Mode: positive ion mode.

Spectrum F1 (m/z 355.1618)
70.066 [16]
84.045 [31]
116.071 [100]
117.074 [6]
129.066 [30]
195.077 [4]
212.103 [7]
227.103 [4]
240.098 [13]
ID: C15H23N4O6+; most likely C15H22N4O6 as [M+H]+. No structure assigned. Estimated probability 1.00. It comes off at 0.5 min.
Peak assignments: 240.098: C10H14N3O4+ | 212.103: C9H14N3O3+ | 195.077: C9H11N2O3+ | 129.066: C5H9N2O2+ | 116.071: C5H10NO2+ | 84.045: C4H6NO+ | 70.066: C4H8N+
Candidates for C15H22N4O6 [M+H]+, with the chance of each: NC(=O)CCC(NC(=O)C1CCC(=O)N1)C(=O)N1CCCC1C(=O)O (in silico): 22% | something else: 78%

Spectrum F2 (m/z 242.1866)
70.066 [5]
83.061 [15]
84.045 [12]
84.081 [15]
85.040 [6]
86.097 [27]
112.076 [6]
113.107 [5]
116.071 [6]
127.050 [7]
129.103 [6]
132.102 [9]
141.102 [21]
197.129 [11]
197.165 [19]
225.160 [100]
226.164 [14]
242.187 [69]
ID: C12H24N3O2+; most likely C12H23N3O2 as [M+H]+. No structure assigned. Estimated probability 0.72. It comes off at 0.6 min.
Peak assignments: 242.187: C12H24N3O2+ precursor | 225.160: C12H21N2O2+ | 197.165: C11H21N2O+ | 197.129: C10H17N2O2+ | 141.102: C7H13N2O+ | 132.102: C6H14NO2+ | 129.103: C6H13N2O+ | 127.050: C5H7N2O2+ | 116.071: C5H10NO2+ | 113.107: C6H13N2+ | 112.076: C6H10NO+ | 86.097: C5H12N+ | 85.040: C3H5N2O+ | 84.081: C5H10N+ | 84.045: C4H6NO+ | 83.061: C4H7N2+ | 70.066: C4H8N+
Candidates for C12H23N3O2 [M+H]+, with the chance of each: 3-(4-aminobutyl)-6-(2-methylpropyl)piperazine-2,5-dione, CC(C)CC1NC(=O)C(CCCCN)NC1=O: 40% | 3-(4-aminobutyl)-6-[(2S)-butan-2-yl]piperazine-2,5-dione, CCC(C)C1NC(=O)C(CCCCN)NC1=O (in silico): 10% | something else: 50%

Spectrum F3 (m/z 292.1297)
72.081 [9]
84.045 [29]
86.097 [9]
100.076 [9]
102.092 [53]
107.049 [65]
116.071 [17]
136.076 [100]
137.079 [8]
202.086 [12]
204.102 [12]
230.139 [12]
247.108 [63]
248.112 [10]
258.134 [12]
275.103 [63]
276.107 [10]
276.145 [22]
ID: C14H18N3O4+; most likely C14H17N3O4 as [M+H]+. No structure assigned. Class: Carboxylic acids and derivatives. Estimated probability 0.86. It comes off at 0.5 min.
Peak assignments: 275.103: C14H15N2O4+ | 247.108: C13H15N2O3+ | 204.102: C12H14NO2+ | 202.086: C12H12NO2+ | 136.076: C8H10NO+ | 116.071: C5H10NO2+ | 107.049: C7H7O+ | 102.092: C5H12NO+ | 100.076: C5H10NO+ | 86.097: C5H12N+ | 84.045: C4H6NO+ | 72.081: C4H10N+
Candidates for C14H17N3O4 [M+H]+, with the chance of each: NC(=O)CCC1NC(=O)C(Cc2ccc(O)cc2)NC1=O (in silico): 20% | something else: 80%

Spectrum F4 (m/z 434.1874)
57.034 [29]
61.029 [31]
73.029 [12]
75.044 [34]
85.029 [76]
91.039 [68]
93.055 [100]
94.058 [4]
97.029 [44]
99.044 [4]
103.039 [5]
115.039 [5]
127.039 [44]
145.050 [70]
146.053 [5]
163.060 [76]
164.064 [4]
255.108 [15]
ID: C15H32NO13+; most likely C15H28O13 as [M+NH4]+. No structure assigned. Class: Glycerolipids. Estimated probability 0.99. It comes off at 0.3 min.
Peak assignments: 255.108: C9H19O8+ | 163.060: C6H11O5+ | 145.050: C6H9O4+ | 127.039: C6H7O3+ | 115.039: C5H7O3+ | 103.039: C4H7O3+ | 97.029: C5H5O2+ | 93.055: C3H9O3+ | 91.039: C3H7O3+ | 85.029: C4H5O2+ | 75.044: C3H7O2+ | 73.029: C3H5O2+ | 61.029: C2H5O2+ | 57.034: C3H5O+
Candidates for C15H28O13 [M+NH4]+, with the chance of each: OCC(O)COC1OC(COC2OC(CO)C(O)C(O)C2O)C(O)C(O)C1O: 9% | OCC1OC(OCC(O)COC2OC(CO)C(O)C(O)C2O)C(O)C(O)C1O: 5% | 2-(D-glucopyranosyloxy)-3-hydroxypropyl D-galactopyranoside, OCC(COC1OC(CO)C(O)C(O)C1O)OC1OC(CO)C(O)C(O)C1O: 4% | something else: 82%

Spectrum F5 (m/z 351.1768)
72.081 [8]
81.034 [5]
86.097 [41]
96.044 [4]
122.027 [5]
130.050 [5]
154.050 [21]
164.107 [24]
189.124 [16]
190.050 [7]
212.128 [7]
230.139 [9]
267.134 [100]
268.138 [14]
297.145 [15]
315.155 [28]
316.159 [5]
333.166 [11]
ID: C14H27N2O8+; most likely C14H26N2O8 as [M+H]+. No structure assigned. Class: Carboxylic acids and derivatives. Estimated probability 0.98. It comes off at 0.4 min.
Peak assignments: 333.166: C14H25N2O7+ | 315.155: C14H23N2O6+ | 297.145: C14H21N2O5+ | 267.134: C13H19N2O4+ | 230.139: C11H20NO4+ | 212.128: C11H18NO3+ | 190.050: C10H8NO3+ | 189.124: C8H17N2O3+ | 164.107: C10H14NO+ | 154.050: C7H8NO3+ | 130.050: C5H8NO3+ | 96.044: C5H6NO+ | 86.097: C5H12N+ | 81.034: C5H5O+ | 72.081: C4H10N+
Candidates for C14H26N2O8 [M+H]+, with the chance of each: CC(C)CC(NCC(=O)C(O)C(O)C(O)CO)C(=O)NCC(=O)O (in silico): 10% | CC(C)CC(NC(C=O)C(O)C(O)C(O)CO)C(=O)NCC(=O)O (in silico): 3% | something else: 87%

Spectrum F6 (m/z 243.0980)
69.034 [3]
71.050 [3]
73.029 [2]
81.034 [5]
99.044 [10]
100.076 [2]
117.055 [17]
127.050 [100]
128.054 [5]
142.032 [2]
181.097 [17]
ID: Neutral formula C10H14N2O5 ([M+H]+); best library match Thymidine, SMILES Cc1cn(C2CC(O)C(CO)O2)c(=O)[nH]c1=O. No standard was run, so an isomer is possible. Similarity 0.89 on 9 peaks. It comes off at 0.5 min.
Peak assignments: 127.050: C5H7N2O2+ | 117.055: C5H9O3+ | 99.044: C5H7O2+ | 81.034: C5H5O+ | 73.029: C3H5O2+ | 71.050: C4H7O+ | 69.034: C4H5O+

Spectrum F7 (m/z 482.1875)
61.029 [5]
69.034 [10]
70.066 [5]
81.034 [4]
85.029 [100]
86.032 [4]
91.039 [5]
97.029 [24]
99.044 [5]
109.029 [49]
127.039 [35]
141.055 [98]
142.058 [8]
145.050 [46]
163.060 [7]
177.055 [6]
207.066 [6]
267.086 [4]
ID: The ion is C19H32NO13+. Estimated probability 1.00. It comes off at 0.4 min.
Peak assignments: 207.066: C11H11O4+ | 177.055: C10H9O3+ | 163.060: C6H11O5+ | 145.050: C6H9O4+ | 141.055: C7H9O3+ | 127.039: C6H7O3+ | 109.029: C6H5O2+ | 99.044: C5H7O2+ | 97.029: C5H5O2+ | 91.039: C3H7O3+ | 85.029: C4H5O2+ | 69.034: C4H5O+ | 61.029: C2H5O2+

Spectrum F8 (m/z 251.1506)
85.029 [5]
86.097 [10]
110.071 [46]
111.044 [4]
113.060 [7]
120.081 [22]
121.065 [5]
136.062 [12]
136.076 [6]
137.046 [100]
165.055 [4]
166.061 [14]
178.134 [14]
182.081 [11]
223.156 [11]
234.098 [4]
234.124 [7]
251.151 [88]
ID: Ion formula probably C12H19N4O2+. Estimated probability 0.62. It comes off at 0.4 min.
Peak assignments: 251.151: C12H19N4O2+ precursor | 234.124: C12H16N3O2+ | 223.156: C11H19N4O+ | 178.134: C10H16N3+ | 166.061: C7H8N3O2+ | 137.046: C5H5N4O+ | 136.076: C8H10NO+ | 121.065: C8H9O+ | 120.081: C8H10N+ | 113.060: C6H9O2+ | 110.071: C5H8N3+ | 86.097: C5H12N+ | 85.029: C4H5O2+

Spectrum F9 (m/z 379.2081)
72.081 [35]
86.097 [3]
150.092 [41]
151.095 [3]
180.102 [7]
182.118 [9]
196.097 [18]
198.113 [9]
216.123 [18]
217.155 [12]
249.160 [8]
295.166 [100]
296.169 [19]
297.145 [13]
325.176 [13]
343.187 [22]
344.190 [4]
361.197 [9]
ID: C16H31N2O8+; most likely C16H30N2O8 as [M+H]+. No structure assigned. Class: Carboxylic acids and derivatives. Estimated probability 0.99. It comes off at 0.5 min.
Peak assignments: 361.197: C16H29N2O7+ | 343.187: C16H27N2O6+ | 325.176: C16H25N2O5+ | 297.145: C14H21N2O5+ | 295.166: C15H23N2O4+ | 249.160: C14H21N2O2+ | 217.155: C10H21N2O3+ | 216.123: C10H18NO4+ | 198.113: C10H16NO3+ | 196.097: C10H14NO3+ | 182.118: C10H16NO2+ | 180.102: C10H14NO2+ | 150.092: C9H12NO+ | 72.081: C4H10N+
Candidates for C16H30N2O8 [M+H]+, with the chance of each: CC(C)C(NC(=O)C(NCC(=O)C(O)C(O)C(O)CO)C(C)C)C(=O)O (in silico): 12% | CC(C)C(NC(=O)C(NCC1(O)OC(CO)C(O)C1O)C(C)C)C(=O)O (in silico): 4% | something else: 84%

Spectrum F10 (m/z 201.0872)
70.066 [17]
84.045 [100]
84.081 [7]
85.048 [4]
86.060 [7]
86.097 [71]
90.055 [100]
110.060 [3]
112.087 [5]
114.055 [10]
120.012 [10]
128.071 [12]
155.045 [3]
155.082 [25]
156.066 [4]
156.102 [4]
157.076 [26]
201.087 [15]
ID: The ion is C8H13N2O4+. Class: Carboxylic acids and derivatives. Estimated probability 0.99. It comes off at 0.4 min.
Peak assignments: 201.087: C8H13N2O4+ precursor | 156.066: C7H10NO3+ | 155.082: C7H11N2O2+ | 128.071: C6H10NO2+ | 114.055: C5H8NO2+ | 90.055: C3H8NO2+ | 86.097: C5H12N+ | 86.060: C4H8NO+ | 84.081: C5H10N+ | 84.045: C4H6NO+ | 70.066: C4H8N+

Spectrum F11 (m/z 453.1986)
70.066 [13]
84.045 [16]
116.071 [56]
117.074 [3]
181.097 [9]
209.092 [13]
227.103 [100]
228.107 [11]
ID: The ion is C20H29N4O8+. Estimated probability 0.93. It comes off at 0.5 min.
Peak assignments: 227.103: C10H15N2O4+ | 209.092: C10H13N2O3+ | 181.097: C9H13N2O2+ | 116.071: C5H10NO2+ | 84.045: C4H6NO+ | 70.066: C4H8N+

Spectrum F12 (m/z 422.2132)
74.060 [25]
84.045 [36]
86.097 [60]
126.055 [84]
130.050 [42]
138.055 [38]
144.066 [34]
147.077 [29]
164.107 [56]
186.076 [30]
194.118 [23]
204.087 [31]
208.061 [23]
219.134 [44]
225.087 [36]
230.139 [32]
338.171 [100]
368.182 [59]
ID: C17H32N3O9+; most likely C17H31N3O9 as [M+H]+. No structure assigned. Class: Carboxylic acids and derivatives. Estimated probability 0.93. It comes off at 0.4 min.
Peak assignments: 368.182: C17H26N3O6+ | 338.171: C16H24N3O5+ | 230.139: C11H20NO4+ | 225.087: C10H13N2O4+ | 219.134: C9H19N2O4+ | 208.061: C10H10NO4+ | 204.087: C8H14NO5+ | 194.118: C11H16NO2+ | 186.076: C8H12NO4+ | 164.107: C10H14NO+ | 147.077: C5H11N2O3+ | 144.066: C6H10NO3+ | 138.055: C7H8NO2+ | 130.050: C5H8NO3+ | 126.055: C6H8NO2+ | 86.097: C5H12N+ | 84.045: C4H6NO+ | 74.060: C3H8NO+

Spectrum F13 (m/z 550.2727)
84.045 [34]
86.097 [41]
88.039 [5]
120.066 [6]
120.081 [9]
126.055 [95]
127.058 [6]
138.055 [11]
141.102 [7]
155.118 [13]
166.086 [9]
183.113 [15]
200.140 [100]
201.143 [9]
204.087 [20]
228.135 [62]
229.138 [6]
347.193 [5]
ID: C22H40N5O11+; most likely C22H39N5O11 as [M+H]+. No structure assigned. Estimated probability 0.99. It comes off at 0.5 min.
Peak assignments: 347.193: C14H27N4O6+ | 228.135: C10H18N3O3+ | 204.087: C8H14NO5+ | 200.140: C9H18N3O2+ | 183.113: C9H15N2O2+ | 166.086: C9H12NO2+ | 155.118: C8H15N2O+ | 141.102: C7H13N2O+ | 138.055: C7H8NO2+ | 126.055: C6H8NO2+ | 120.081: C8H10N+ | 120.066: C4H10NO3+ | 88.039: C3H6NO2+ | 86.097: C5H12N+ | 84.045: C4H6NO+
Candidates for C22H39N5O11 [M+H]+, with the chance of each: CCC(C)C(NC(=O)C(N)CC(=O)NC1OC(CO)C(O)C(O)C1NC(C)=O)C(=O)NC(C(=O)O)C(C)O (in silico): 8% | CCC(C)C(NC(=O)C(N)CC(N)=O)C(=O)NC(C(=O)O)C(C)OC1OC(CO)C(O)C(O)C1NC(C)=O (in silico): 3% | something else: 89%

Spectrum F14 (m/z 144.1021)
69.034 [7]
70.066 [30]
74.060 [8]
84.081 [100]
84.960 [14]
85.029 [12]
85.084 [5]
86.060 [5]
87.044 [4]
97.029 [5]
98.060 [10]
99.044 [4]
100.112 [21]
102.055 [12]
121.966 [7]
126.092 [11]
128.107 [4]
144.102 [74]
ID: The ion is C7H14NO2+. Estimated probability 0.98. It comes off at 0.3 min.
Peak assignments: 144.102: C7H14NO2+ precursor | 126.092: C7H12NO+ | 102.055: C4H8NO2+ | 100.112: C6H14N+ | 99.044: C5H7O2+ | 98.060: C5H8NO+ | 86.060: C4H8NO+ | 85.029: C4H5O2+ | 84.081: C5H10N+ | 74.060: C3H8NO+ | 70.066: C4H8N+ | 69.034: C4H5O+

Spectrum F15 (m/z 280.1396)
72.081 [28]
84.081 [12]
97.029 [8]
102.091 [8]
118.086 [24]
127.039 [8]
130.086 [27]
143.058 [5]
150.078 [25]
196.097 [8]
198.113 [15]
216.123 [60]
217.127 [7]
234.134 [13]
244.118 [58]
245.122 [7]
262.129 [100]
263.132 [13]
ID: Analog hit: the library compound | CC(C)(C)C(N)C(=O)OCC(=O)C(O)C(O)C(O)CO | [M+H]+ | delta -14.0157 | -CH2. So [M+H]+ of C11H21NO7. Treat the relationship as a lead only. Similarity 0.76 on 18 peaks. It comes off at 0.3 min.
Peak assignments: 262.129: C11H20NO6+ | 244.118: C11H18NO5+ | 234.134: C10H20NO5+ | 216.123: C10H18NO4+ | 198.113: C10H16NO3+ | 196.097: C10H14NO3+ | 130.086: C6H12NO2+ | 118.086: C5H12NO2+ | 102.091: C5H12NO+ | 97.029: C5H5O2+ | 84.081: C5H10N+ | 72.081: C4H10N+

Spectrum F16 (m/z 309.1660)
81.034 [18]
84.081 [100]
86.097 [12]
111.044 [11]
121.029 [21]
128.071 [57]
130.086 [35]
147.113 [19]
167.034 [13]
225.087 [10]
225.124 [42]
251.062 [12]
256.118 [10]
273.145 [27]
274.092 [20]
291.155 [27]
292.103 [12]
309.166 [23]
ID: Tentative: fructosyl-lysine (C12H24N2O7, [M+H]+), NC(CCCCNCC(=O)C(O)C(O)C(O)CO)C(=O)O, or a close isomer. Compound class: Organic acids and derivatives > Carboxylic acids and derivatives. It comes off at 0.2 min.
Peak assignments: 309.166: C12H25N2O7+ precursor | 291.155: C12H23N2O6+ | 273.145: C12H21N2O5+ | 256.118: C12H18NO5+ | 225.124: C11H17N2O3+ | 147.113: C6H15N2O2+ | 130.086: C6H12NO2+ | 128.071: C6H10NO2+ | 111.044: C6H7O2+ | 86.097: C5H12N+ | 84.081: C5H10N+ | 81.034: C5H5O+

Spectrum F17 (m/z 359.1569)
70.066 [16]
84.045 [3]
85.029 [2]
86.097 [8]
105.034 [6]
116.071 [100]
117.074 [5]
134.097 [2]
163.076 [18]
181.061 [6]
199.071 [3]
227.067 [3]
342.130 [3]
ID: Best formula C14H22N4O7 as [M+H]+; not identified further. It comes off at 0.6 min.
Peak assignments: 181.061: C8H9N2O3+ | 163.076: C10H11O2+ | 116.071: C5H10NO2+ | 105.034: C7H5O+ | 86.097: C5H12N+ | 70.066: C4H8N+

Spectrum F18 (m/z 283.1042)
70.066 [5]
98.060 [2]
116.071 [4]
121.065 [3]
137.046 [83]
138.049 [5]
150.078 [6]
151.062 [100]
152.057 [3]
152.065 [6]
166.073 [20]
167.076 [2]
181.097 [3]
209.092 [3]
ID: C11H15N4O5+; most likely C11H14N4O5 as [M+H]+. No structure assigned. Estimated probability 0.94. It comes off at 0.5 min.
Peak assignments: 151.062: C6H7N4O+ | 137.046: C5H5N4O+ | 70.066: C4H8N+
Candidates for C11H14N4O5 [M+H]+, with the chance of each: 1-Methylinosine, Cn1cnc2c(ncn2C2OC(CO)C(O)C2O)c1=O: 6% | 6-O-methylinosine, COc1ncnc2c1ncn2C1OC(CO)C(O)C1O: 5% | something else: 89%

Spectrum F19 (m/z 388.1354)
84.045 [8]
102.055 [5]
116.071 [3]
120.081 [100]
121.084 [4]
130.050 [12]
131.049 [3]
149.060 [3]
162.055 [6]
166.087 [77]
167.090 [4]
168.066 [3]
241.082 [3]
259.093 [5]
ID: Level 4: C15H21N3O9 | [M+H]+. It comes off at 0.5 min.
Peak assignments: 259.093: C10H15N2O6+ | 166.087: C9H12NO2+ | 162.055: C9H8NO2+ | 130.050: C5H8NO3+ | 120.081: C8H10N+ | 102.055: C4H8NO2+ | 84.045: C4H6NO+

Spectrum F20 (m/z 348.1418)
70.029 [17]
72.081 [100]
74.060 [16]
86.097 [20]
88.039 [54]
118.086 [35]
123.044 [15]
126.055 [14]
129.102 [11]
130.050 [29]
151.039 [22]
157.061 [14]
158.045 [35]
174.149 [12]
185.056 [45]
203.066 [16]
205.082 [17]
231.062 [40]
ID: C13H22N3O8+; most likely C13H21N3O8 as [M+H]+. No structure assigned. Estimated probability 0.96. It comes off at 0.4 min.
Peak assignments: 231.062: C8H11N2O6+ | 205.082: C7H13N2O5+ | 203.066: C7H11N2O5+ | 185.056: C7H9N2O4+ | 174.149: C9H20NO2+ | 158.045: C6H8NO4+ | 157.061: C6H9N2O3+ | 151.039: C8H7O3+ | 130.050: C5H8NO3+ | 129.102: C6H13N2O+ | 126.055: C6H8NO2+ | 123.044: C7H7O2+ | 118.086: C5H12NO2+ | 88.039: C3H6NO2+ | 86.097: C5H12N+ | 74.060: C3H8NO+ | 72.081: C4H10N+ | 70.029: C3H4NO+
Candidates for C13H21N3O8 [M+H]+, with the chance of each: Asp-Asp-Val, CC(C)C(NC(=O)C(CC(=O)O)NC(=O)C(N)CC(=O)O)C(=O)O: 47% | something else: 53%

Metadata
Organism or sample type: Mus musculus
Instrument: Q Exactive
This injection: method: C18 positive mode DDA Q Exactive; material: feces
Data set: Maternal Infant Mouse Antibiotics
Keywords: antibiotics, milk
Accession: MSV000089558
